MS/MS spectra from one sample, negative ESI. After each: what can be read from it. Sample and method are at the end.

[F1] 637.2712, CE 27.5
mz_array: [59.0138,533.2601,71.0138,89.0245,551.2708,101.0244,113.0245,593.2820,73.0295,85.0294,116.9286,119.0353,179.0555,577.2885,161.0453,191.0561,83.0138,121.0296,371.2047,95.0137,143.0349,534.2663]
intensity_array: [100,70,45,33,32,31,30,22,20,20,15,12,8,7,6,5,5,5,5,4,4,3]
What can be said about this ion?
Peaks explained: 533.2601 C25H41O12-, 71.0138 C3H3O2-, 59.0138 C2H3O2-. Composition C28H45O16-; not identified further.

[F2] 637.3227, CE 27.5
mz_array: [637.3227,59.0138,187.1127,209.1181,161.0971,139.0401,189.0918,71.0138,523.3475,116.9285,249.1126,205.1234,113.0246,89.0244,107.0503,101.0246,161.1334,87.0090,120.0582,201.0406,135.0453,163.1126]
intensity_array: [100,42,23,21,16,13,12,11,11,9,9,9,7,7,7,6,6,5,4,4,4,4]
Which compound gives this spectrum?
Assigned ions: 209.1181 C12H17O3-, 189.0918 C12H13O2-, 187.1127 C13H15O-, 161.0971 C11H13O-, 139.0401 C7H7O3-, 59.0138 C2H3O2-. C33H49O12-; most likely C33H50O12 as [M-H]-. No structure assigned.

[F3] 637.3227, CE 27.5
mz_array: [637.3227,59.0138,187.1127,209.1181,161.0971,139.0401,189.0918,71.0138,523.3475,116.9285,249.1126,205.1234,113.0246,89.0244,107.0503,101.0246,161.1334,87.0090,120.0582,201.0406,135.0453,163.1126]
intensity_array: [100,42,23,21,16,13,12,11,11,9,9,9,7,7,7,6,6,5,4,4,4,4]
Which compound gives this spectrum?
Peaks explained: 209.1181 C12H17O3-, 187.1127 C13H15O-, 161.0971 C11H13O-, 59.0138 C2H3O2-. C33H49O12-; most likely C33H50O12 as [M-H]-. No structure assigned.

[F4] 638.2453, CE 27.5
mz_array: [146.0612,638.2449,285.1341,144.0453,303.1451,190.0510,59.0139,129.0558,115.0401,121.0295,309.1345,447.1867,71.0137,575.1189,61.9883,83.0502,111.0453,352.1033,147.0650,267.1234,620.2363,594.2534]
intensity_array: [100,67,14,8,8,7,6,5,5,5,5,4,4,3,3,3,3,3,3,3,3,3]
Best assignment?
C30H40NO14-; most likely C30H41NO14 as [M-H]-. No structure assigned.

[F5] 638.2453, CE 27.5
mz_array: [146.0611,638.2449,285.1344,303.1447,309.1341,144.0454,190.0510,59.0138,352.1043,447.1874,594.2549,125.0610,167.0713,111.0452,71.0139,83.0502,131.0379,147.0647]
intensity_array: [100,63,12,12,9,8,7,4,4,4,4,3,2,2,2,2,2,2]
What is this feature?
Fragments: 303.1447 C14H23O7-, 285.1344 C14H21O6-, 146.0611 C9H8NO-. C30H40NO14-; most likely C30H41NO14 as [M-H]-. No structure assigned.

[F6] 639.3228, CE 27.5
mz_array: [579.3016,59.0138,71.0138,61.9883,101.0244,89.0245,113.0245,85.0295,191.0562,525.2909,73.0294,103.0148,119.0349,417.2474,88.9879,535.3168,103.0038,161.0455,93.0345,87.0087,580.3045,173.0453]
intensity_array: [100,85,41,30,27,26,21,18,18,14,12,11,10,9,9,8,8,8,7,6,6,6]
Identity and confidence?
Composition C29H51O15-; not identified further.

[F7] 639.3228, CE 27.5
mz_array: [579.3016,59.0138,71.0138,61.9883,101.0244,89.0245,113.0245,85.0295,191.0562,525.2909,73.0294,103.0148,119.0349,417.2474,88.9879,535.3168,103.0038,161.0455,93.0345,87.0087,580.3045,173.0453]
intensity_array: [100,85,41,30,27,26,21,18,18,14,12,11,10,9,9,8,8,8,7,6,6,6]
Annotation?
Composition C29H51O15-; not identified further.

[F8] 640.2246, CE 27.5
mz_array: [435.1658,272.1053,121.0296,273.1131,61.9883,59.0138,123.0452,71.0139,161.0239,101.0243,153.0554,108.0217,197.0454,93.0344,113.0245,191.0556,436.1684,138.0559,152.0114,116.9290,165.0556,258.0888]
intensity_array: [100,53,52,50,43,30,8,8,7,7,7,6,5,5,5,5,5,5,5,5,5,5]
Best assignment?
Main product ions: 435.1658 C22H27O9-, 121.0296 C7H5O2-. Ion formula probably C29H38NO15-.

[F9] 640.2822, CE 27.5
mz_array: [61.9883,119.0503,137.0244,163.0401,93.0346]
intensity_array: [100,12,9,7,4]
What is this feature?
Main product ions: 137.0244 C7H5O3-, 119.0503 C8H7O-. The ion is best explained as C27H46NO16-.

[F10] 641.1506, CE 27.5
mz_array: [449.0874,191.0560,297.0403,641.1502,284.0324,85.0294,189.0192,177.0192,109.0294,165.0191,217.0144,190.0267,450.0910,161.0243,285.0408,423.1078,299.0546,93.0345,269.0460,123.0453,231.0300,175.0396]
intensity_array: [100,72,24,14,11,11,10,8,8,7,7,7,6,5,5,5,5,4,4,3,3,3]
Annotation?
Peaks explained: 449.0874 C24H17O9-, 297.0403 C16H9O6-, 191.0560 C7H11O6-. Composition C31H29O15-; not identified further.

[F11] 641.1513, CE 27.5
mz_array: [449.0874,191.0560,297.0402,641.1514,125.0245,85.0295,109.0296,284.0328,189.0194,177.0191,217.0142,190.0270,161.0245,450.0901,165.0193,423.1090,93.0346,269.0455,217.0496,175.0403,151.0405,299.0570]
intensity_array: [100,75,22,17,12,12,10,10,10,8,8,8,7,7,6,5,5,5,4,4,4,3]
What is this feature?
Composition C31H29O15-; not identified further.

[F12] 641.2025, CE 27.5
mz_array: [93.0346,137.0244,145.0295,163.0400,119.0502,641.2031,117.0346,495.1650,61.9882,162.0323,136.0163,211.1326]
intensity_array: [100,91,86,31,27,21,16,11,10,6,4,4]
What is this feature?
C36H33O11-; most likely C36H34O11 as [M-H]-. No structure assigned.
Ranked candidates for C36H34O11 [M-H]-: 0.08 COc1cc(C(O)C(COC(=O)C=Cc2ccc(O)cc2)Oc2ccc(C=CCOC(=O)c3ccc(O)cc3)cc2OC)ccc1O (in silico); 0.03 COc1cc(C(O)C(COC(=O)c2ccc(O)cc2)Oc2ccc(C=CCOC(=O)C=Cc3ccc(O)cc3)cc2OC)ccc1O (in silico); 0.89 something else

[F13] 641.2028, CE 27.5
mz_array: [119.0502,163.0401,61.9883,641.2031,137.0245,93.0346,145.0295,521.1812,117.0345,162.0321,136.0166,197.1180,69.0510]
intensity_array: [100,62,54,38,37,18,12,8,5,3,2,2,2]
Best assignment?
Fragments: 163.0401 C9H7O3-, 137.0245 C7H5O3-, 119.0502 C8H7O-. Composition C36H33O11-; not identified further.

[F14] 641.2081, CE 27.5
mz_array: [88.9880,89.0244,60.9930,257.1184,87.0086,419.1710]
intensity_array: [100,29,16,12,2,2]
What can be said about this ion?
Ion formula probably C29H37O16-.

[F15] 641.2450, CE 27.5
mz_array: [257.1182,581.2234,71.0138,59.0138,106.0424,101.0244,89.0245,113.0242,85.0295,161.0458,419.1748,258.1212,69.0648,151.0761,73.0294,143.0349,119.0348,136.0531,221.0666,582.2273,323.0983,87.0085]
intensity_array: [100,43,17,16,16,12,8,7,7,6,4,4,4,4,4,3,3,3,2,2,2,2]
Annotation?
Composition C30H41O15-; not identified further.

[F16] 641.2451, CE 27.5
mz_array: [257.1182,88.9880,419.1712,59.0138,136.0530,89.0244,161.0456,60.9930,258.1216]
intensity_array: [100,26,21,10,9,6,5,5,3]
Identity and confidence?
Fragments: 419.1712 C22H27O8-, 257.1182 C16H17O3-, 88.9880 C2HO4-, 59.0138 C2H3O2-. C30H41O15-; most likely C28H38O13 as [M+CH3COO]-. No structure assigned. Class: Stilbenes.

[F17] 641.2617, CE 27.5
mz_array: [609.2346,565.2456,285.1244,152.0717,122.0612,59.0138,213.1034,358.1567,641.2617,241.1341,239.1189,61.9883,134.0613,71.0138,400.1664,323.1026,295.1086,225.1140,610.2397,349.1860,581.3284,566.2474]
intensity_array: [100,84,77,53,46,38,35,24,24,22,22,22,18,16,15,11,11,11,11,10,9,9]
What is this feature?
Composition C35H37N4O8-; not identified further. Class: Tetrapyrroles and derivatives.

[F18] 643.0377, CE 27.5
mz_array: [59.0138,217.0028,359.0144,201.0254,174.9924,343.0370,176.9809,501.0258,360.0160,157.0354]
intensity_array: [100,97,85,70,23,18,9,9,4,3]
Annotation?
Not annotated.

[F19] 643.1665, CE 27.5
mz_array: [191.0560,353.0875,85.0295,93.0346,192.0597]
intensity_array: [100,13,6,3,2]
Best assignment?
C31H31O15-; most likely C31H32O15 as [M-H]-. No structure assigned.

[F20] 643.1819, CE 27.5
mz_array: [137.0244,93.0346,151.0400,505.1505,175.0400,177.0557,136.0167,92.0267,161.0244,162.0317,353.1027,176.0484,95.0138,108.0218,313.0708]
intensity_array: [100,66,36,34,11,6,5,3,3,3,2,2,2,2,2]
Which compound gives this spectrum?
Composition C35H31O12-; not identified further.

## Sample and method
Study organism: Stemona japonica
MS platform: Q Exactive
Project: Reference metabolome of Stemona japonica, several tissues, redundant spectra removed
